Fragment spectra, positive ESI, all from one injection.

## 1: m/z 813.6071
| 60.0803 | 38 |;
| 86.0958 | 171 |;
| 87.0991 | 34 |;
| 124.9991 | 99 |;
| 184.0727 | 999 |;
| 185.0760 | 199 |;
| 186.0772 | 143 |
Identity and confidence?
The ion is C43H87N2NaO8P+. Another ion of the same compound would help confirm this. Estimated probability 0.93. Retention time: 936 s.
Annotated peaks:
86.0958 C5H12N+

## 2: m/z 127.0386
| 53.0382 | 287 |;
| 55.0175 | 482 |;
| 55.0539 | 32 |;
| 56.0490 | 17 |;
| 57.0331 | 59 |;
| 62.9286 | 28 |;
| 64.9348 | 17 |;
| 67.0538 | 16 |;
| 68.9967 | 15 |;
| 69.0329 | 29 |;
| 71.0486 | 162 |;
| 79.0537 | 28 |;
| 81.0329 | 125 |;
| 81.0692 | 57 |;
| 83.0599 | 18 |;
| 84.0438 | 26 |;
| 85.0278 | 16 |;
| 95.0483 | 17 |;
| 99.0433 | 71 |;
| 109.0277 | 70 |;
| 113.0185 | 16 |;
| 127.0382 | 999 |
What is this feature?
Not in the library, but it fragments like 4-Hydroxy-2,5-Dimethylfuran-3(2h)-One (CC1=C(O)C(=O)C(C)O1) offset by -2.0157 = -H2. 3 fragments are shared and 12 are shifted. Formula C6H6O3, [M+H]+. The link is tentative. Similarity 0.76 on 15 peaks. Retention time: 947 s.
Annotated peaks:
127.0382 precursor
109.0277 C6H5O2+
99.0433 C5H7O2+
85.0278 C4H5O2+
81.0329 C5H5O+
71.0486 C4H7O+
69.0329 C4H5O+
57.0331 C3H5O+
55.0539 C4H7+
55.0175 C3H3O+
53.0382 C4H5+

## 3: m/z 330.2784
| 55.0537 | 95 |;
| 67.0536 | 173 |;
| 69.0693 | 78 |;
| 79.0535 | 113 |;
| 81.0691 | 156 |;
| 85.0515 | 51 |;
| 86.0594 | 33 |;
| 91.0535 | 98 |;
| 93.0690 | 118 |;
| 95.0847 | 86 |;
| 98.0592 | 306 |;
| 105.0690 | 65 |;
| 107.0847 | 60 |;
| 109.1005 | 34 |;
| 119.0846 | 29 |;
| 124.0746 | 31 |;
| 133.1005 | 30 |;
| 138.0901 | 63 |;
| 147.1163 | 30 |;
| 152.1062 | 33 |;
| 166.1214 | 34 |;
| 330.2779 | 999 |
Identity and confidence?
The ion is C22H36NO+. Estimated probability 0.96. Retention time: 949 s.
Annotated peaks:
330.2779 precursor
166.1214 C10H16NO+
152.1062 C9H14NO+
147.1163 C11H15+
138.0901 C8H12NO+
133.1005 C10H13+
124.0746 C7H10NO+
119.0846 C9H11+
109.1005 C8H13+
107.0847 C8H11+
105.0690 C8H9+
98.0592 C5H8NO+
95.0847 C7H11+
93.0690 C7H9+
91.0535 C7H7+
86.0594 C4H8NO+
81.0691 C6H9+
79.0535 C6H7+
69.0693 C5H9+
67.0536 C5H7+
55.0537 C4H7+

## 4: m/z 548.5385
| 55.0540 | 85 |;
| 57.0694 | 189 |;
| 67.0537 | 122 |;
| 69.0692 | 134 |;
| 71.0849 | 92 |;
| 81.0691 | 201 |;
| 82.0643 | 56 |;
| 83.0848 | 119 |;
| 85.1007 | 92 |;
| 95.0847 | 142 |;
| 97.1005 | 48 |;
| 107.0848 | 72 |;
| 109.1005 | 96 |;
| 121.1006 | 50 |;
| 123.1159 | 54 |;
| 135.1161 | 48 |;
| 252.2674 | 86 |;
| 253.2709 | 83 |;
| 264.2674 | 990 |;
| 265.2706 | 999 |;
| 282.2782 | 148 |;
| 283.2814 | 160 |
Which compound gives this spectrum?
Lipid: Cer 18:1;O2/18:0 (C36H71NO3, [M+H-H2O]+). Retention time: 952 s.
Annotated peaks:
282.2782 C18H36NO+
264.2674 C18H34N+
252.2674 C17H34N+
135.1161 C10H15+
123.1159 C9H15+
121.1006 C9H13+
109.1005 C8H13+
107.0848 C8H11+
97.1005 C7H13+
95.0847 C7H11+
85.1007 C6H13+
83.0848 C6H11+
82.0643 C5H8N+
81.0691 C6H9+
71.0849 C5H11+
69.0692 C5H9+
67.0537 C5H7+
57.0694 C4H9+
55.0540 C4H7+

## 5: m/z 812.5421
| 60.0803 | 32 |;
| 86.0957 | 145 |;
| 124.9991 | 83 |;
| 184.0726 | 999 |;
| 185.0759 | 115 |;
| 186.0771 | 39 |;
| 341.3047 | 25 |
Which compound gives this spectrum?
The ion is C44H79NO10P+. Class: Glycerophospholipids. Estimated probability 0.97. Retention time: 964 s.
Annotated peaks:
184.0726 C5H15NO4P+
124.9991 C2H6O4P+
86.0957 C5H12N+

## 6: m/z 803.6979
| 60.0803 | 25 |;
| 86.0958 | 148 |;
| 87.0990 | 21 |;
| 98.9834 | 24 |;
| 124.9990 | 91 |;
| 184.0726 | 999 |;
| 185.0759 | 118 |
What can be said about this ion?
Level 3: SM 41:0;O2 | C46H95N2O6P | [M+H]+. Retention time: 966 s.
Annotated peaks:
184.0726 C5H15NO4P+
124.9990 C2H6O4P+
86.0958 C5H12N+

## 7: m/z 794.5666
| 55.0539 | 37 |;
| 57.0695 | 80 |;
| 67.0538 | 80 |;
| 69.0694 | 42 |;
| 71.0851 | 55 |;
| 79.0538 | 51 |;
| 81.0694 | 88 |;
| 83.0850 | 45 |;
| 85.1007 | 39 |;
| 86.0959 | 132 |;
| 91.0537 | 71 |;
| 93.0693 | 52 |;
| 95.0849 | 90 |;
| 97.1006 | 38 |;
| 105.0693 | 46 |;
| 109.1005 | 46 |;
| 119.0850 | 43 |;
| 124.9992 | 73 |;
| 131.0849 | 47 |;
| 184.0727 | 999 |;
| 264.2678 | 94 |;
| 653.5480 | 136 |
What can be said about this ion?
The ion is C45H81NO8P+. Class: Glycerophospholipids. Estimated probability 0.95. Retention time: 973 s.
Annotated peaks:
653.5480 C43H73O4+
184.0727 C5H15NO4P+
131.0849 C10H11+
124.9992 C2H6O4P+
119.0850 C9H11+
109.1005 C8H13+
105.0693 C8H9+
95.0849 C7H11+
93.0693 C7H9+
91.0537 C7H7+
86.0959 C5H12N+
83.0850 C6H11+
81.0694 C6H9+
79.0538 C6H7+
71.0851 C5H11+
69.0694 C5H9+
67.0538 C5H7+
57.0695 C4H9+

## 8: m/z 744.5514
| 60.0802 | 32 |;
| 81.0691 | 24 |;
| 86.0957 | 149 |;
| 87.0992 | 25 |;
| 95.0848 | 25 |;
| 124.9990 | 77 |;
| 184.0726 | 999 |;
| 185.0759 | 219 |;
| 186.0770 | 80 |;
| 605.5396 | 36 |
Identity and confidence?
The ion is C41H79NO8P+. Estimated probability 0.99. Retention time: 977 s.
Annotated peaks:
184.0726 C5H15NO4P+
124.9990 C2H6O4P+
86.0957 C5H12N+

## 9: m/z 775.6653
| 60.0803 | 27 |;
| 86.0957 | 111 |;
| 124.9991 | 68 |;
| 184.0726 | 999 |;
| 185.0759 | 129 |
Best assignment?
Fragments are those of a sphingomyelin. Mass fits SM 39:0;O2, C44H91N2O6P, as [M+H]+. Sum composition; the individual chains are not resolved. Retention time: 978 s.
Annotated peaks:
184.0726 C5H15NO4P+
124.9991 C2H6O4P+
86.0957 C5H12N+

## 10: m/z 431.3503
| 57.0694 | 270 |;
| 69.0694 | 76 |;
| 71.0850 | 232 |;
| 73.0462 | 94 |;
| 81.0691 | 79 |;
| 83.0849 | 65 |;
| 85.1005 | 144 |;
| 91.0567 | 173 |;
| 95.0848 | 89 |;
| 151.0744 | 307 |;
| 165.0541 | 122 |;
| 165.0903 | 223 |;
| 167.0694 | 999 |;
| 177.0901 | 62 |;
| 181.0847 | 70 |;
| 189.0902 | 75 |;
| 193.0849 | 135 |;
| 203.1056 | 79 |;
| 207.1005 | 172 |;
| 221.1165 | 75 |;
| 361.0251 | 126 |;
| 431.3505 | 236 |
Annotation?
The ion is C28H47O3+. Estimated probability 0.99. Retention time: 981 s.
Annotated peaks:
431.3505 precursor
221.1165 C13H17O3+
207.1005 C12H15O3+
203.1056 C13H15O2+
193.0849 C11H13O3+
189.0902 C12H13O2+
181.0847 C10H13O3+
177.0901 C11H13O2+
167.0694 C9H11O3+
165.0903 C10H13O2+
165.0541 C9H9O3+
151.0744 C9H11O2+
95.0848 C7H11+
85.1005 C6H13+
83.0849 C6H11+
81.0691 C6H9+
71.0850 C5H11+
69.0694 C5H9+
57.0694 C4H9+

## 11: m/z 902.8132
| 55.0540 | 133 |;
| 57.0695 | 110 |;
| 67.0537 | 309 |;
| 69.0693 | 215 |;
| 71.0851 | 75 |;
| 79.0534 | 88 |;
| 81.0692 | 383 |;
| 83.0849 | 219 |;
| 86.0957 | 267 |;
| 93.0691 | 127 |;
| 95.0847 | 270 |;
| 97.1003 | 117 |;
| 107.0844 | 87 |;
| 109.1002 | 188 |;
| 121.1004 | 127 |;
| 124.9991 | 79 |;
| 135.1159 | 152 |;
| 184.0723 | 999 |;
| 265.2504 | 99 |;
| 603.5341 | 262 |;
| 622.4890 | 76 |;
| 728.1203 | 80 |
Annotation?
The ion is best explained as C57H108NO6+. Retention time: 982 s.
Annotated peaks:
265.2504 C18H33O+
184.0723 C9H12O4+•
135.1159 C10H15+
121.1004 C9H13+
109.1002 C8H13+
107.0844 C8H11+
97.1003 C7H13+
95.0847 C7H11+
93.0691 C7H9+
86.0957 C5H12N+
83.0849 C6H11+
81.0692 C6H9+
79.0534 C6H7+
71.0851 C5H11+
69.0693 C5H9+
67.0537 C5H7+
57.0695 C4H9+
55.0540 C4H7+

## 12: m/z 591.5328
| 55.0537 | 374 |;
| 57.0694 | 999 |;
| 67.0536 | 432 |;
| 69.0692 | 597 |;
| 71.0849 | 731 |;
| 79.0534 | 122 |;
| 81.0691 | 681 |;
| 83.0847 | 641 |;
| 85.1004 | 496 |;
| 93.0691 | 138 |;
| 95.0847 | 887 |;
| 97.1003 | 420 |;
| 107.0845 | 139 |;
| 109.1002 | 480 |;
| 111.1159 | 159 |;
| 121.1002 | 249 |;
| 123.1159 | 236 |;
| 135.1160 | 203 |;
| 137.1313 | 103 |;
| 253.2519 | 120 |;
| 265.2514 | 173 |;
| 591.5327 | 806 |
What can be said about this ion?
The ion is C38H71O4+. Estimated probability 1.00. Retention time: 988 s.
Annotated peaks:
591.5327 precursor
265.2514 C18H33O+
253.2519 C17H33O+
137.1313 C10H17+
135.1160 C10H15+
123.1159 C9H15+
121.1002 C9H13+
111.1159 C8H15+
109.1002 C8H13+
107.0845 C8H11+
97.1003 C7H13+
95.0847 C7H11+
93.0691 C7H9+
85.1004 C6H13+
83.0847 C6H11+
81.0691 C6H9+
79.0534 C6H7+
71.0849 C5H11+
69.0692 C5H9+
67.0536 C5H7+
57.0694 C4H9+
55.0537 C4H7+

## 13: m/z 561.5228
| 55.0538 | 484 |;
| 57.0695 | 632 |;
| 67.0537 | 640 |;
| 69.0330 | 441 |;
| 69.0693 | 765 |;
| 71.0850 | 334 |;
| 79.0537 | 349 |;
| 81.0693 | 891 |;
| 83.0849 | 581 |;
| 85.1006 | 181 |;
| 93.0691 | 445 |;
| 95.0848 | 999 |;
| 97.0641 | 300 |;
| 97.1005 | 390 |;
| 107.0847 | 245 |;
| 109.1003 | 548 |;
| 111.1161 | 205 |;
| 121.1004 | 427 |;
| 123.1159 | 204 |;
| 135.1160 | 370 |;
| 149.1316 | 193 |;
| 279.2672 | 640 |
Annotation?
Best ion formula, uncertain: C37H69O3+. Estimated probability 0.70. Retention time: 989 s.
Annotated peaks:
279.2672 C19H35O+
149.1316 C11H17+
135.1160 C10H15+
123.1159 C9H15+
121.1004 C9H13+
111.1161 C8H15+
109.1003 C8H13+
107.0847 C8H11+
97.1005 C7H13+
97.0641 C6H9O+
95.0848 C7H11+
93.0691 C7H9+
85.1006 C6H13+
83.0849 C6H11+
81.0693 C6H9+
79.0537 C6H7+
71.0850 C5H11+
69.0693 C5H9+
69.0330 C4H5O+
67.0537 C5H7+
57.0695 C4H9+
55.0538 C4H7+

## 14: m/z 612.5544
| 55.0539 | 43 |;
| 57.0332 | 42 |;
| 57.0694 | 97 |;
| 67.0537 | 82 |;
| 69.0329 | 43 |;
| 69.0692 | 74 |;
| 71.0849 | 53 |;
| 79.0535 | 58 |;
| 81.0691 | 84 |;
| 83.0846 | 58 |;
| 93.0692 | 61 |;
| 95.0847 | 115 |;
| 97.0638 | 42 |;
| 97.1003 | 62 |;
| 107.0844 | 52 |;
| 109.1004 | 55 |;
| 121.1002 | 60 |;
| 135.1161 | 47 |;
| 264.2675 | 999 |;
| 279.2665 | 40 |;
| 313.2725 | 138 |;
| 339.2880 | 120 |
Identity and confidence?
The ion is C37H74NO5+. Estimated probability 0.99. Retention time: 992 s.
Annotated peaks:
339.2880 C21H39O3+
313.2725 C19H37O3+
264.2675 C18H34N+
135.1161 C10H15+
121.1002 C9H13+
109.1004 C8H13+
107.0844 C8H11+
97.1003 C7H13+
97.0638 C6H9O+
95.0847 C7H11+
93.0692 C7H9+
83.0846 C6H11+
81.0691 C6H9+
79.0535 C6H7+
71.0849 C5H11+
69.0692 C5H9+
69.0329 C4H5O+
67.0537 C5H7+
57.0694 C4H9+
57.0332 C3H5O+
55.0539 C4H7+

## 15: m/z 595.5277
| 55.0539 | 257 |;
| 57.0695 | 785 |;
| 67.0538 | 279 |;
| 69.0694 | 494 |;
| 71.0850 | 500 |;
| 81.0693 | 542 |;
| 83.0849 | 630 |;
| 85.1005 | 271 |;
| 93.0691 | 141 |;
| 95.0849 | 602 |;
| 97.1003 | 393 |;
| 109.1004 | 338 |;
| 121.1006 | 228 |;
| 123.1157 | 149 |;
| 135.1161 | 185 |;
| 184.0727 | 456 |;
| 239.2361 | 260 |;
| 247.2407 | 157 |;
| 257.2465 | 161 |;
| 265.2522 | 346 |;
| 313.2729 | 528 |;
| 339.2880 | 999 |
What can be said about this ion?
Formula only (level 4): C37H70O5, [M+H]+. Retention time: 992 s.
Annotated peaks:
339.2880 C21H39O3+
257.2465 C16H33O2+
247.2407 C18H31+
239.2361 C16H31O+
184.0727 C9H12O4+•
135.1161 C10H15+
123.1157 C9H15+
121.1006 C9H13+
109.1004 C8H13+
97.1003 C7H13+
95.0849 C7H11+
93.0691 C7H9+
85.1005 C6H13+
83.0849 C6H11+
81.0693 C6H9+
71.0850 C5H11+
69.0694 C5H9+
67.0538 C5H7+
57.0695 C4H9+
55.0539 C4H7+

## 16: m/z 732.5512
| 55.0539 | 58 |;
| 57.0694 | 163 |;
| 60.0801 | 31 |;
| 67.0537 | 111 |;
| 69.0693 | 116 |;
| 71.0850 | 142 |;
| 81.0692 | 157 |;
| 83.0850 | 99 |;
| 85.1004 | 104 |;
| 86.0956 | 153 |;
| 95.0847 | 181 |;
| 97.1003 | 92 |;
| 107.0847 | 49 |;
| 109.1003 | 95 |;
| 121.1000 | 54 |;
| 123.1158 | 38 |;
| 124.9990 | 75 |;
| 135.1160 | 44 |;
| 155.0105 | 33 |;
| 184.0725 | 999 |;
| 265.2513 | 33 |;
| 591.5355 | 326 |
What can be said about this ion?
The ion is C40H79NO8P+. Estimated probability 1.00. Retention time: 995 s.
Annotated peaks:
184.0725 C5H15NO4P+
135.1160 C10H15+
124.9990 C2H6O4P+
121.1000 C9H13+
109.1003 C8H13+
107.0847 C8H11+
97.1003 C7H13+
95.0847 C7H11+
86.0956 C5H12N+
85.1004 C6H13+
83.0850 C6H11+
81.0692 C6H9+
71.0850 C5H11+
69.0693 C5H9+
67.0537 C5H7+
57.0694 C4H9+
55.0539 C4H7+

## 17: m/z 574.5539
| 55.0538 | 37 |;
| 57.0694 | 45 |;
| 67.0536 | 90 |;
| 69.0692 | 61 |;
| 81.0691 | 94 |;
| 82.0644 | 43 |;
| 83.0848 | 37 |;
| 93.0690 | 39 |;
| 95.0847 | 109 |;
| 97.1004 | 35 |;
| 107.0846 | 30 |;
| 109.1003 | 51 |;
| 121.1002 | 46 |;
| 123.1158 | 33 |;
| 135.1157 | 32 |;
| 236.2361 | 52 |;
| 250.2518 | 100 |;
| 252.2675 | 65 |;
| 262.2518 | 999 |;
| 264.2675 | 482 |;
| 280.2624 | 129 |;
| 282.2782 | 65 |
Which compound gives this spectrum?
[M+H-H2O]+ of Cer 38:2;O2, C38H73NO3 (rule-based lipid annotation). Retention time: 1000 s.
Annotated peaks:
280.2624 C18H34NO+
264.2675 C18H34N+
262.2518 C18H32N+
252.2675 C17H34N+
250.2518 C17H32N+
236.2361 C16H30N+
121.1002 C9H13+
109.1003 C8H13+
95.0847 C7H11+
82.0644 C5H8N+
81.0691 C6H9+
69.0692 C5H9+
67.0536 C5H7+
57.0694 C4H9+

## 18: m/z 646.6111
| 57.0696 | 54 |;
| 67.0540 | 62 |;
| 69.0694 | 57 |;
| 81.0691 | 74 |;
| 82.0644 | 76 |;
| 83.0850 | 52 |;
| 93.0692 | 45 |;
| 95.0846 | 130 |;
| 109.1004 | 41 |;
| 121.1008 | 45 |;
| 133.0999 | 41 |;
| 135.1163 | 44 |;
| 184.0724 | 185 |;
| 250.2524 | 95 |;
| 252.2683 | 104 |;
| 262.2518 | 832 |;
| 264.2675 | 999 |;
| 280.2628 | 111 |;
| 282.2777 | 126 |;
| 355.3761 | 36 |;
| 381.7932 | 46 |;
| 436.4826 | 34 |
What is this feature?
Lipid: Cer 42:3;O2 (C42H79NO3, [M+H]+). Retention time: 1000 s.
Annotated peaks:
282.2777 C18H36NO+
264.2675 C18H34N+
262.2518 C18H32N+
135.1163 C10H15+
133.0999 C10H13+
121.1008 C9H13+
109.1004 C8H13+
95.0846 C7H11+
93.0692 C7H9+
83.0850 C6H11+
82.0644 C5H8N+
81.0691 C6H9+
69.0694 C5H9+
67.0540 C5H7+
57.0696 C4H9+

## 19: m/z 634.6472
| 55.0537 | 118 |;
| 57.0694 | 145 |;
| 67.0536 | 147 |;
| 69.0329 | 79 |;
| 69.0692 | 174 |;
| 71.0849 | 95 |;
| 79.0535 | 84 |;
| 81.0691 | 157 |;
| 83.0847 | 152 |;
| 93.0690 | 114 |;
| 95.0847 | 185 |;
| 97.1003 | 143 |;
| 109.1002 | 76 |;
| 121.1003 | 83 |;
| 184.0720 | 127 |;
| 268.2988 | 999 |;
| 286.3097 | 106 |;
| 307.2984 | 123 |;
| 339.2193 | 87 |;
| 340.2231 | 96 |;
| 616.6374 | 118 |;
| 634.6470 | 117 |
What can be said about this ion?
Best ion formula, uncertain: C42H84NO2+. Estimated probability 0.72. Retention time: 1002 s.
Annotated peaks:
634.6470 precursor
307.2984 C21H39O+
268.2988 C18H38N+
121.1003 C9H13+
109.1002 C8H13+
97.1003 C7H13+
95.0847 C7H11+
93.0690 C7H9+
83.0847 C6H11+
81.0691 C6H9+
79.0535 C6H7+
71.0849 C5H11+
69.0692 C5H9+
69.0329 C4H5O+
67.0536 C5H7+
57.0694 C4H9+
55.0537 C4H7+

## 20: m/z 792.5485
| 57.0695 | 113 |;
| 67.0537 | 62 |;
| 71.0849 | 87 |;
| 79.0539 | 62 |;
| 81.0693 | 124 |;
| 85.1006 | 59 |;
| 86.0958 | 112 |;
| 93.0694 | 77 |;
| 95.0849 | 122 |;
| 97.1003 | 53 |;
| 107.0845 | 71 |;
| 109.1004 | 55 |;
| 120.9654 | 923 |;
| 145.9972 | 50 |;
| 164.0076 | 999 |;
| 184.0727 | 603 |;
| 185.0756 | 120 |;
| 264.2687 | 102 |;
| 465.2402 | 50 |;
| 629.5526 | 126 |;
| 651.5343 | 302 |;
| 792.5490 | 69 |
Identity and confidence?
The ion is C43H80NNaO8P+. Estimated probability 0.91. Retention time: 1015 s.
Annotated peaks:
792.5490 precursor
164.0076 C2H8NNaO4P+
145.9972 C2H6NNaO3P+
109.1004 C8H13+
107.0845 C8H11+
97.1003 C7H13+
95.0849 C7H11+
93.0694 C7H9+
86.0958 C5H12N+
85.1006 C6H13+
81.0693 C6H9+
79.0539 C6H7+
71.0849 C5H11+
67.0537 C5H7+
57.0695 C4H9+

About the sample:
Mass spectrometer: Orbitrap Fusion Lumos
Run type: blank
Method: C18 HSS T3, positive mode
Title: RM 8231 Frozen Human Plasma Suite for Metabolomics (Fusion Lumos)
